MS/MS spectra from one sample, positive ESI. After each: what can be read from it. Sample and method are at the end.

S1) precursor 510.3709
{"masses": [142.026, 369.352, 370.358, 161.133, 147.117, 135.115, 121.100, 374.263], "heights": [1.000, 0.495, 0.135, 0.108, 0.075, 0.063, 0.049, 0.045], "ion": ["C2H9NO4P+", "C27H45+", "", "C12H17+", "C11H15+", "", "C9H13+", ""]}
-> Level 3: C29H52NO4P | [M+H]+ | CC(C)CCCC(C)C1CCC2C3CC=C4CC(OP(=O)(O)OCCN)CCC4(C)C3CCC12C or isomer. Retention 9.3 min.

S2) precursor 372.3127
{"masses": [263.239, 337.207, 245.227, 131.001, 337.274, 149.014, 81.069, 319.193, 264.240, 95.085, 123.118, 370.279, 197.121, 206.126, 355.287, 149.135, 107.084, 223.050, 151.148, 167.024, 119.086, 338.272, 338.205, 109.102, 161.133, 133.099, 83.083, 246.233], "heights": [1.000, 0.673, 0.471, 0.279, 0.234, 0.205, 0.198, 0.191, 0.174, 0.157, 0.156, 0.149, 0.142, 0.139, 0.110, 0.100, 0.091, 0.086, 0.084, 0.080, 0.079, 0.079, 0.075, 0.074, 0.070, 0.064, 0.063, 0.054], "ion": ["C18H31O+", "", "C18H29+", "", "C21H37O3+", "", "C6H9+", "", "", "C7H11+", "C9H15+", "", "", "", "", "", "", "", "C11H19+", "", "C9H11+", "C20H36NO3+", "", "C8H13+", "C12H17+", "", "", ""]}
-> C21H42NO4+; most likely C21H38O4 as [M+NH4]+. No structure assigned. Retention 9.2 min.

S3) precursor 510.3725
{"masses": [142.026, 369.354, 370.362, 508.375, 147.118, 135.119, 161.133, 109.100, 374.263, 175.145], "heights": [1.000, 0.397, 0.120, 0.092, 0.073, 0.067, 0.062, 0.049, 0.048, 0.041], "ion": ["C2H9NO4P+", "C27H45+", "", "", "C11H15+", "", "C12H17+", "C8H13+", "", ""]}
-> [M+H]+ of C29H52NO4P; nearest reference CC(C)CCCC(C)C1CCC2C3CC=C4CC(OP(=O)(O)OCCN)CCC4(C)C3CCC12C, or a close isomer. Retention 9.3 min.

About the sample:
Sample origin: Mus musculus
MS platform: maXis
Preparation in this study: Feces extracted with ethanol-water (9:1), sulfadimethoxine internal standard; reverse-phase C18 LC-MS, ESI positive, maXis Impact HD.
Run details: extract: ethanol-water (9:1); time: 11 months; material: feces; antibiotics: none; treatment: high-fat diet; strain: C57Bl/6; genotype: Iga knockout; method: reverse phase C18, ESI positive, maXis Impact HD; health: obese no IgA
Study: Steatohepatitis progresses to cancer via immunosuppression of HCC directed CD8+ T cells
